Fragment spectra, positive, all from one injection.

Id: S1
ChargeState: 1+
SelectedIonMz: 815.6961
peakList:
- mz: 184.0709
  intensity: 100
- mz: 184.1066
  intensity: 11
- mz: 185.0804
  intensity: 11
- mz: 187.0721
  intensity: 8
  ion: "C5H16O5P+"
- mz: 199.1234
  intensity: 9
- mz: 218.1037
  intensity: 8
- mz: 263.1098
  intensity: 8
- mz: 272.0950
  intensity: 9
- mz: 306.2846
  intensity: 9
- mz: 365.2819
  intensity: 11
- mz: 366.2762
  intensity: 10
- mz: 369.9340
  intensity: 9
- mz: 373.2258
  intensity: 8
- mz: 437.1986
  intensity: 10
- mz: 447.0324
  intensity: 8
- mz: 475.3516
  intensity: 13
  ion: "C26H52O5P+"
- mz: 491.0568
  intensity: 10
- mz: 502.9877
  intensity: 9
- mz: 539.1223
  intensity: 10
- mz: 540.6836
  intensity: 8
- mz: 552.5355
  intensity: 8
  ion: "C35H70NO3+"
- mz: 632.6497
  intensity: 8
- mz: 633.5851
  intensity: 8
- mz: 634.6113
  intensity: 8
  ion: "C41H80NO3+"
- mz: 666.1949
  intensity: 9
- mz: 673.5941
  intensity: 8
  ion: "C39H82N2O4P+"
- mz: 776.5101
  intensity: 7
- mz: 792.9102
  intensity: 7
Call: Lipid: SM 42:1;O2 (C47H95N2O6P, [M+H]+). Observed at 342 s.

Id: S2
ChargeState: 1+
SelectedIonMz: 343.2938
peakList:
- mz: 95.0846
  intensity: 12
  ion: "C7H11+"
- mz: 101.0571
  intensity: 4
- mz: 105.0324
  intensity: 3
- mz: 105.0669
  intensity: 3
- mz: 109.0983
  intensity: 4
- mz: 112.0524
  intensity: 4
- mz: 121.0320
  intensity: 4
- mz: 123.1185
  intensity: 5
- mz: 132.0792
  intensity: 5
  ion: "C9H10N+"
- mz: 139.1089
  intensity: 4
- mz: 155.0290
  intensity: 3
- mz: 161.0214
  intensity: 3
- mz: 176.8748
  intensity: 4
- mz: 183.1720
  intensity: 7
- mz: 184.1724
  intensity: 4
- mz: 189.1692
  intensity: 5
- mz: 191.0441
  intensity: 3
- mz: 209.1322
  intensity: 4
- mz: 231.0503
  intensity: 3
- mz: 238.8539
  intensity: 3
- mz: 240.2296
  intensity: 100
  ion: "C15H30NO+"
- mz: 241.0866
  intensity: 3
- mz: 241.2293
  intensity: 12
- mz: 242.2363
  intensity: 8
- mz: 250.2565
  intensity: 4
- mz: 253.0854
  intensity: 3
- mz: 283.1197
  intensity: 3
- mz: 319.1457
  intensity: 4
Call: The ion is C19H39N2O3+. Likely class: Carboxylic acids and derivatives. Estimated probability 1.00. Observed at 344 s.

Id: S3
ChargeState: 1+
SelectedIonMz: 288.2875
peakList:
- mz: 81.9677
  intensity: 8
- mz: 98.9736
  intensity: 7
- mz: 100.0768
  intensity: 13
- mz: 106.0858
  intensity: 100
  ion: "C4H12NO2+"
- mz: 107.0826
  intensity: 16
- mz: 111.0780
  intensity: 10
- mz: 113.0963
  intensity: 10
  ion: "C7H13O+"
- mz: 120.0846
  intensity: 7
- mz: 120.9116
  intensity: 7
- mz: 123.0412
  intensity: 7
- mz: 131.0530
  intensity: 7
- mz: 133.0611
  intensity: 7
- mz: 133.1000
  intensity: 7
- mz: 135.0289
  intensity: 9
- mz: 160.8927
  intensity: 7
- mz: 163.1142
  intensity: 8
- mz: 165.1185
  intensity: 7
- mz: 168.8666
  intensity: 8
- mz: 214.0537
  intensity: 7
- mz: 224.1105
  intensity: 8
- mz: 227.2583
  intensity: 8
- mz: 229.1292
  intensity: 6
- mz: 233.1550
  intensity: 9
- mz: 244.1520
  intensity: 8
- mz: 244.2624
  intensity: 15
  ion: "C15H34NO+ (loss of C2H4O)"
- mz: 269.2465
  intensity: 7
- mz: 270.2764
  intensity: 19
  ion: "C17H36NO+ (loss of H2O)"
- mz: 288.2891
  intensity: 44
  ion: "C17H38NO2+ (precursor)"
Call: The ion is C17H38NO2+. Estimated probability 0.93. Observed at 351 s.
Possible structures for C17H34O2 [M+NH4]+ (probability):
Methyl hexadecanoate, CCCCCCCCCCCCCCCC(=O)OC 0.30
FA 17:0, CCCCCCCCCCCCCCCCC(=O)O 0.10
none of these 0.60

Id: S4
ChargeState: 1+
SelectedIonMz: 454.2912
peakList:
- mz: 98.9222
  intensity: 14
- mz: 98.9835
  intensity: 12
  ion: "H4O4P+"
- mz: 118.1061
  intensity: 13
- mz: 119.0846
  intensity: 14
  ion: "C9H11+"
- mz: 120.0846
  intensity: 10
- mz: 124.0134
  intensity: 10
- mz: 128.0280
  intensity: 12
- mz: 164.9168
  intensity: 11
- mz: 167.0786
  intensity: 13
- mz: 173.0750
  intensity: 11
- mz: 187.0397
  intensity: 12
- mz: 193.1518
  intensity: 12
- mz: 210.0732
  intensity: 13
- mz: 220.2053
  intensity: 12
  ion: "C15H26N+"
- mz: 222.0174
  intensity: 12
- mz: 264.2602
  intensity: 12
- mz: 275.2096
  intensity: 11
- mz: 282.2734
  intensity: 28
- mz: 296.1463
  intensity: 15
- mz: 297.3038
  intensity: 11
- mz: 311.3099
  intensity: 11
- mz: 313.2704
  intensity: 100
  ion: "C19H37O3+"
- mz: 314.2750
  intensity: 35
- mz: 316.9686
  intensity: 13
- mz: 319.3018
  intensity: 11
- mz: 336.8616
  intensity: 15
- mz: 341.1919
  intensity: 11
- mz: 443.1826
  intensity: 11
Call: [M+H]+ of LPE 16:0, C21H44NO7P (rule-based lipid annotation). Observed at 383 s.

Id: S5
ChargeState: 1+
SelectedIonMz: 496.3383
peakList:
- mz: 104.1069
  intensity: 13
  ion: "C5H14NO+"
- mz: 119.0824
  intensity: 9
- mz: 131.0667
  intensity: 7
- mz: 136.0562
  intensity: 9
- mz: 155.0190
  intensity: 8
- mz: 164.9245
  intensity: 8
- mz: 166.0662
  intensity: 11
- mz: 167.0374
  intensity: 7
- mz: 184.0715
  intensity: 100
  ion: "C5H15NO4P+"
- mz: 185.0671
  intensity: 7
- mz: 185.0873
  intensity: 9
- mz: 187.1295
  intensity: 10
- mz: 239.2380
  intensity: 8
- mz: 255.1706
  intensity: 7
  ion: "C11H28O4P+"
- mz: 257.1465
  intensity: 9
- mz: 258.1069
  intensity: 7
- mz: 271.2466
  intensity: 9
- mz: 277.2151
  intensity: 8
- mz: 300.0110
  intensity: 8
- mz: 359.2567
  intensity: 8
  ion: "C23H35O3+"
- mz: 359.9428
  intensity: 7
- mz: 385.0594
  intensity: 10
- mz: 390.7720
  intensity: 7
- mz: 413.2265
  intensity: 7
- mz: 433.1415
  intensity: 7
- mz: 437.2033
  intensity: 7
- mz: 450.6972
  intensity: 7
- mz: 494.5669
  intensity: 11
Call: Level 3: LPC 16:0 | C24H50NO7P | [M+H]+. The spectrum gives chain length, not branching or attachment site. Observed at 385 s.

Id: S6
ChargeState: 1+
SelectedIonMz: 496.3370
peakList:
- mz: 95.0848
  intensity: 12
  ion: "C7H11+"
- mz: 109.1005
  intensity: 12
  ion: "C8H13+"
- mz: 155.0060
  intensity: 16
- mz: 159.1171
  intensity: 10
  ion: "C12H15+"
- mz: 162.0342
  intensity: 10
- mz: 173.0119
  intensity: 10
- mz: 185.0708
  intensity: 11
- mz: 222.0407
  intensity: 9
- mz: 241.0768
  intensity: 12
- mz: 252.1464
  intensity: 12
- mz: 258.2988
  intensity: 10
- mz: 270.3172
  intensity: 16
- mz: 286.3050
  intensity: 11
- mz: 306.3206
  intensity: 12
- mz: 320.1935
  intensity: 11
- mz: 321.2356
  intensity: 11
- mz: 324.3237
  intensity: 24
  ion: "C21H42NO+"
- mz: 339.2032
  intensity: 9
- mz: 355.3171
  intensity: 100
  ion: "C22H43O3+"
- mz: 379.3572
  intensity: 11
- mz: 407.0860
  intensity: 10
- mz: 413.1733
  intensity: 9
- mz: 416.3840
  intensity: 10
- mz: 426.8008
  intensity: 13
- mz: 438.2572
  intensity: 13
  ion: "C20H41NO7P+ (loss of C4H10)"
- mz: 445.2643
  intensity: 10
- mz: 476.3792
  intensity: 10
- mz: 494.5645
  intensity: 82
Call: [M+H]+ of LPE 19:0, C24H50NO7P (rule-based lipid annotation). Branching and the place of the chain on the backbone are not determined. Observed at 452 s.

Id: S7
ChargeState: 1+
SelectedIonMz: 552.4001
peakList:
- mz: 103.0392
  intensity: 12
  ion: "C4H7O3+"
- mz: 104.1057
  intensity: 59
  ion: "C5H14NO+"
- mz: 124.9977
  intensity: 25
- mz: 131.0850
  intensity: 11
  ion: "C10H11+"
- mz: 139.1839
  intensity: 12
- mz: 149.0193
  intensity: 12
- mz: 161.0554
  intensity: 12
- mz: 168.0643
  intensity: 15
  ion: "C8H10NO3+"
- mz: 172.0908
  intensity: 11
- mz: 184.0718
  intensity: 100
  ion: "C5H15NO4P+"
- mz: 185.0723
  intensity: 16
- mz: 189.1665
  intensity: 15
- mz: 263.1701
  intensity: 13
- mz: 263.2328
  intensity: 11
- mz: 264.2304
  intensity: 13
  ion: "C17H30NO+"
- mz: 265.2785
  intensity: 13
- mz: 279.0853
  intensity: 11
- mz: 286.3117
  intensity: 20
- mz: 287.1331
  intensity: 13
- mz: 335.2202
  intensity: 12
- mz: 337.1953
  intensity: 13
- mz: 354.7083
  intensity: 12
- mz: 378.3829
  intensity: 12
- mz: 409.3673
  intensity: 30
  ion: "C26H49O3+"
- mz: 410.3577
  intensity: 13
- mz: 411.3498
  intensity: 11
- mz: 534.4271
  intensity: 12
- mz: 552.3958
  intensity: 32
  ion: "C28H59NO7P+ (precursor)"
Call: Level 3: LPC 20:0 | C28H58NO7P | [M+H]+. Observed at 487 s.

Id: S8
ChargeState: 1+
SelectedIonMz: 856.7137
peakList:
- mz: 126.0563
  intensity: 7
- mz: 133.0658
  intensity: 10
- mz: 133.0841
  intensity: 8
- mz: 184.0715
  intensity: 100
  ion: "C5H15NO4P+"
- mz: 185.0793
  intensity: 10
  ion: "C9H13O4+"
- mz: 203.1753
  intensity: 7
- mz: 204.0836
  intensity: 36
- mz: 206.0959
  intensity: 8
  ion: "C15H12N+"
- mz: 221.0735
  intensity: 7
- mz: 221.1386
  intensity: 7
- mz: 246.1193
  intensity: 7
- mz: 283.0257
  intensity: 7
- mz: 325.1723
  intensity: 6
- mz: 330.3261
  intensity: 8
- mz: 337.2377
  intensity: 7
  ion: "C20H33O4+"
- mz: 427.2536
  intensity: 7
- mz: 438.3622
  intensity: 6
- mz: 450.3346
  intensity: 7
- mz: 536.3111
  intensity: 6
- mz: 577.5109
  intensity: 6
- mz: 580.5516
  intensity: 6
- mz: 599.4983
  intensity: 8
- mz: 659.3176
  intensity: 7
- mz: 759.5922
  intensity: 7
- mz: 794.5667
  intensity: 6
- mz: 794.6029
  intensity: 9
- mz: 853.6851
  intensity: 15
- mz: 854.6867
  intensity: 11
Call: ether phosphatidylcholine; PC O-42:2; C50H98NO7P; [M+H]+. Observed at 501 s.

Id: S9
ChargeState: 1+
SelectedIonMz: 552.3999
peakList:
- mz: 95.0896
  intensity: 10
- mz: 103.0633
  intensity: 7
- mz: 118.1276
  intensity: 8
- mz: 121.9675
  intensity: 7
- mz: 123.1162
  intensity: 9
  ion: "C9H15+"
- mz: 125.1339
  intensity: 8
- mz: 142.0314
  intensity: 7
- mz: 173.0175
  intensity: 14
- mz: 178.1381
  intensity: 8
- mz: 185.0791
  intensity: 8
  ion: "C9H13O4+"
- mz: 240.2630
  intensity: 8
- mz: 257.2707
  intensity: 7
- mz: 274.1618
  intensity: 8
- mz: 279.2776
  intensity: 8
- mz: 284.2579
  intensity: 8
  ion: "C17H34NO2+"
- mz: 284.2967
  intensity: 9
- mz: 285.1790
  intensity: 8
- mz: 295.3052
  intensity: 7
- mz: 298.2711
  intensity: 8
  ion: "C18H36NO2+"
- mz: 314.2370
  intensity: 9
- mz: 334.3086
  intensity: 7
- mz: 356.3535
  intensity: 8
  ion: "C22H46NO2+"
- mz: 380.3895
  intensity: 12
  ion: "C25H50NO+"
- mz: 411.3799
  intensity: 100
  ion: "C26H51O3+"
- mz: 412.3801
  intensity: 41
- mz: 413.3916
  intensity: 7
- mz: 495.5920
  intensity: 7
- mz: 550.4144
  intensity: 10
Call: [M+H]+ of LPE 23:0, C28H58NO7P (rule-based lipid annotation). Observed at 532 s.

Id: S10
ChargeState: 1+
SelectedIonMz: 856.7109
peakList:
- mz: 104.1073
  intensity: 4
  ion: "C5H14NO+"
- mz: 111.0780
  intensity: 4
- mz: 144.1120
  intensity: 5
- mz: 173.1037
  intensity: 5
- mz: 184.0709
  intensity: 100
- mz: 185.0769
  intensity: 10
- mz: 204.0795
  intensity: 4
  ion: "C15H10N+"
- mz: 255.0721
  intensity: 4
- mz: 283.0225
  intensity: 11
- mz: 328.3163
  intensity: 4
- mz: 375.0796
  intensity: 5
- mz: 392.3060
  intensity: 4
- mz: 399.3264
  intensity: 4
  ion: "C27H43O2+"
- mz: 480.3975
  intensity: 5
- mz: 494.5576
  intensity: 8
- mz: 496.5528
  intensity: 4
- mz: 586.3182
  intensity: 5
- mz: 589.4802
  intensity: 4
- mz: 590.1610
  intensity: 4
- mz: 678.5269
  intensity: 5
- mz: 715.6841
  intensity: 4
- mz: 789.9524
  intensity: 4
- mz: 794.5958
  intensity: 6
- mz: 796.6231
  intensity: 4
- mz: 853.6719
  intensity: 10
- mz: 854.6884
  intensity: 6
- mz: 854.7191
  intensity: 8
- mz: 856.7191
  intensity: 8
  ion: "C50H99NO7P+ (precursor)"
Call: ether phosphatidylcholine; PC O-42:2; C50H98NO7P; [M+H]+. Observed at 532 s.

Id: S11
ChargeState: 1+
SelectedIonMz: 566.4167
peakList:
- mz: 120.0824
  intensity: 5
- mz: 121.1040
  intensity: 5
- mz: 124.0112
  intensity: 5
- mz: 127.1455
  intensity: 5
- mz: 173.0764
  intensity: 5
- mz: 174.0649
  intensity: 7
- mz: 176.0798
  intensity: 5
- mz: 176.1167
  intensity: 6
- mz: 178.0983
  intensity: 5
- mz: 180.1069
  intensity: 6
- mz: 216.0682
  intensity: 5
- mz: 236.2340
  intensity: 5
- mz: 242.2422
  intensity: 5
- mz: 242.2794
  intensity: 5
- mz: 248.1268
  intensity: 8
  ion: "C14H18NO3+"
- mz: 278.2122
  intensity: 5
  ion: "C17H28NO2+"
- mz: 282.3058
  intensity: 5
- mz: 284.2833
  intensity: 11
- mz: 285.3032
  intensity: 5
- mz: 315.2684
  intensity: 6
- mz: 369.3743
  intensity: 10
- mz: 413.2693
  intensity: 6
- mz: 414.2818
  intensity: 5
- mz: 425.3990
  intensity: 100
  ion: "C27H53O3+"
- mz: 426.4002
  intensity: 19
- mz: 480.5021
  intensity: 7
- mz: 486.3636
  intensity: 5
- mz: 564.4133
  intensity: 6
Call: LPE 24:0, C29H60NO7P, [M+H]+; lysophosphatidylethanolamine by its class-specific fragments. Observed at 565 s.

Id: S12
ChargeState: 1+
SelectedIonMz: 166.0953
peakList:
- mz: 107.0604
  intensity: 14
  ion: "C6H7N2+ (loss of C2H5NO)"
- mz: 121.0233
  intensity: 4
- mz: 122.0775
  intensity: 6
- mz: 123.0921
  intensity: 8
  ion: "C7H11N2+ (loss of HNCO)"
- mz: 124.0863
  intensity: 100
  ion: "C6H10N3+ (loss of C2H2O)"
- mz: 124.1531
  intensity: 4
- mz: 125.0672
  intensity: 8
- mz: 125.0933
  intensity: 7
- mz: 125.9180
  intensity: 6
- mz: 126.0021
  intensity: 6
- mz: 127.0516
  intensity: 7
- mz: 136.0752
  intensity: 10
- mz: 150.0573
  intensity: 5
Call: C8H12N3O+; most likely C8H11N3O as [M+H]+. No structure assigned. Estimated probability 0.93. Observed at 574 s.
Possible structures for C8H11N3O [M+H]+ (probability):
N-(4,6-dimethylpyrimidin-2-yl)acetamide, CC(=O)Nc1nc(C)cc(C)n1 0.18
none of these 0.82

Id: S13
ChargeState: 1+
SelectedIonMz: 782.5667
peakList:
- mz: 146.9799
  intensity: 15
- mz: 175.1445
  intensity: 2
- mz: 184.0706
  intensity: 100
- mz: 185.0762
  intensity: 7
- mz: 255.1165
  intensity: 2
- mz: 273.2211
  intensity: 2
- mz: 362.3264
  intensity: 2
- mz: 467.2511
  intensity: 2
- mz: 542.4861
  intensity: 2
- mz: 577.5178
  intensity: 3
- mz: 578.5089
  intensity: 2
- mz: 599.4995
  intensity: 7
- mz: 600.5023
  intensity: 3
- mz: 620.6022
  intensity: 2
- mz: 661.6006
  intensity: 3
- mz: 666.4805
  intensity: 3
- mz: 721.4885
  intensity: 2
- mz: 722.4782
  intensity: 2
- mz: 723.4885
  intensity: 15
  ion: "C39H73NaO8P+ (loss of C3H9N)"
- mz: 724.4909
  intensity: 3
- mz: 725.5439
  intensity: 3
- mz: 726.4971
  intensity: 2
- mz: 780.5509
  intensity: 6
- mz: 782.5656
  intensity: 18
  ion: "C42H82NNaO8P+ (precursor)"
Call: The ion is C42H82NNaO8P+. Likely class: Glycerophospholipids. Estimated probability 0.97. Observed at 595 s.

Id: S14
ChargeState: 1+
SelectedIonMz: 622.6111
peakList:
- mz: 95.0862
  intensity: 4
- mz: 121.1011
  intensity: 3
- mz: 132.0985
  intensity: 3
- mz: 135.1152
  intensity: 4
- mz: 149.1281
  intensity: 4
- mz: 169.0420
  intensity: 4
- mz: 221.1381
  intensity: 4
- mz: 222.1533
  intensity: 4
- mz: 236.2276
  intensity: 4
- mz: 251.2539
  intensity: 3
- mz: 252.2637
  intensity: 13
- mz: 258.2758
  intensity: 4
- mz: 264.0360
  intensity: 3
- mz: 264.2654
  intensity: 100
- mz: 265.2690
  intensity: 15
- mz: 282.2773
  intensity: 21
  ion: "C18H36NO+"
- mz: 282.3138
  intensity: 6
  ion: "C19H40N+"
- mz: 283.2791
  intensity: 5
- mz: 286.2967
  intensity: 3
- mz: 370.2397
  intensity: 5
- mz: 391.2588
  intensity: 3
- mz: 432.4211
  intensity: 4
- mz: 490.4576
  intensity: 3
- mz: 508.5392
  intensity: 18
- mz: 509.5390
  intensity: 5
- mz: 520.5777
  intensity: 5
  ion: "C36H74N+"
- mz: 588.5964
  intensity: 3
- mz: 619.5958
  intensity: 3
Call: Head-group and chain ions give ceramide: Cer 18:1;O2/22:0, C40H79NO3, [M+H]+. Double-bond positions are not determined. Observed at 633 s.

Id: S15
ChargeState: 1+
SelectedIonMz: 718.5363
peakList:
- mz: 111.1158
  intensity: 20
  ion: "C8H15+"
- mz: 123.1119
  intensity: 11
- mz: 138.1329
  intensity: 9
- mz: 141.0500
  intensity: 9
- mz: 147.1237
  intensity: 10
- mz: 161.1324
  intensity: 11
  ion: "C12H17+"
- mz: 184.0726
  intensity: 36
  ion: "C5H15NO4P+"
- mz: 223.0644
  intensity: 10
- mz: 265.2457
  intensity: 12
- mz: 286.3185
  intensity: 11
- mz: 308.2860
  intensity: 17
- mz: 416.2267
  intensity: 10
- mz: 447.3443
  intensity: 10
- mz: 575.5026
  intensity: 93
  ion: "C37H67O4+"
- mz: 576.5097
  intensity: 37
  ion: "C33H71NO4P+"
- mz: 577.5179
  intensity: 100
  ion: "C37H69O4+"
- mz: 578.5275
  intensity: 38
  ion: "C33H73NO4P+"
- mz: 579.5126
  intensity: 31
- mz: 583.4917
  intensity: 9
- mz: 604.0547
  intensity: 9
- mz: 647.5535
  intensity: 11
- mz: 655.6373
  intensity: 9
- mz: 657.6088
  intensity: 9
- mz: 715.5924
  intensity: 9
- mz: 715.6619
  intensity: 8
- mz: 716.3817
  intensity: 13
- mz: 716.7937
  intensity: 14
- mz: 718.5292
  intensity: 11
  ion: "C39H77NO8P+ (precursor)"
Call: The ion is C39H77NO8P+. Likely class: Glycerophospholipids. Estimated probability 0.97. Observed at 659 s.

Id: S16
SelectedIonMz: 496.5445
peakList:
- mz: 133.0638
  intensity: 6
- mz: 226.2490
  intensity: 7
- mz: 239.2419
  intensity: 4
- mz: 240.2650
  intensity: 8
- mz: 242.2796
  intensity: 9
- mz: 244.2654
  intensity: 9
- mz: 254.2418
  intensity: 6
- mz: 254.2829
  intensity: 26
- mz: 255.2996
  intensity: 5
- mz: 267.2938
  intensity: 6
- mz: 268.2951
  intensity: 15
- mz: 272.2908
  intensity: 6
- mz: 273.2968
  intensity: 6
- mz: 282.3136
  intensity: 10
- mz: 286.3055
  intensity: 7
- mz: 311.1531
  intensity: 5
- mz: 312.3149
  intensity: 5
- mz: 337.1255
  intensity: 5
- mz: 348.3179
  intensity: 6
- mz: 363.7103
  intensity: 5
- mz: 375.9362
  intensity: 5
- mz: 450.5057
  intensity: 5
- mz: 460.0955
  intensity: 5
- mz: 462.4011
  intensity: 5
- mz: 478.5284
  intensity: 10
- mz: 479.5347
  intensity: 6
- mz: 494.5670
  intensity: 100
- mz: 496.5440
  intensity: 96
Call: No confident match or formula. Observed at 679 s.

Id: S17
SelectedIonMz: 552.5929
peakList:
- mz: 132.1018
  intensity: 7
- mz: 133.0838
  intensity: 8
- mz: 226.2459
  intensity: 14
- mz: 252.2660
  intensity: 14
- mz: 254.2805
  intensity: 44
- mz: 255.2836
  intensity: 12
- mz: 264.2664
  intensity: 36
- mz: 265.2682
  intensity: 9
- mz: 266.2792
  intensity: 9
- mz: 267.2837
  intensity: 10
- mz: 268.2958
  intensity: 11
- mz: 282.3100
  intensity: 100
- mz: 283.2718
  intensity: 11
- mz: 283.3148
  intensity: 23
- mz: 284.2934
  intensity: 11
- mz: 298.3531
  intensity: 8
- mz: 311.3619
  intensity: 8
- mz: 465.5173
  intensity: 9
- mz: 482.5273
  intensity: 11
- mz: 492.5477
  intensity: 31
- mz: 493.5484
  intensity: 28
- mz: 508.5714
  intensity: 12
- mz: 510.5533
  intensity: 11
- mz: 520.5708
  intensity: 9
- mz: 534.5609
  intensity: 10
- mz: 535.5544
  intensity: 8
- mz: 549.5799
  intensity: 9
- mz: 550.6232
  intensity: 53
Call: No confident match or formula. Observed at 724 s.

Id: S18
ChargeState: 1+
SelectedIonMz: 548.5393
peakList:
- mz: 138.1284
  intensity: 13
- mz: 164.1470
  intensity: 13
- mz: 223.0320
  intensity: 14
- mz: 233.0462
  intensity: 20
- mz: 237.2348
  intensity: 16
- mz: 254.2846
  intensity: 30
  ion: "C17H36N+"
- mz: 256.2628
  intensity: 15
  ion: "C16H34NO+"
- mz: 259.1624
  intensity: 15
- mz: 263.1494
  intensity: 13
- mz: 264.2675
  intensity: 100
  ion: "C18H34N+"
- mz: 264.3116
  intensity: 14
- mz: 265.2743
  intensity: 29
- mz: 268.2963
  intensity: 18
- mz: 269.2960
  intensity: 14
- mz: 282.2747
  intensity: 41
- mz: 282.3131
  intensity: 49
  ion: "C19H40N+"
- mz: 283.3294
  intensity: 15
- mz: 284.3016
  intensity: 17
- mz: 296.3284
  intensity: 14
  ion: "C20H42N+"
- mz: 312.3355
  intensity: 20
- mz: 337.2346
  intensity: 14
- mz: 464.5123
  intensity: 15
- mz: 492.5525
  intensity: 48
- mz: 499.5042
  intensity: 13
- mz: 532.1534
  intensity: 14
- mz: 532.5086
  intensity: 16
  ion: "C35H66NO2+ (loss of CH4)"
- mz: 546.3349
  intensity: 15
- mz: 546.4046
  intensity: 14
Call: Cer 18:1;O2/18:0, C36H71NO3, [M+H-H2O]+; ceramide by its class-specific fragments. Observed at 755 s.

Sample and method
Source: Homo sapiens
Acquired on: maXis
This injection: treatment: culture in medium at set pH; clinical group: cystic fibrosis; material: cystic fibrosis sputum; dose: pH 7
Study: WinCF pH Experiment Dec 2015
Tags: Cystic Fibrosis
Accession: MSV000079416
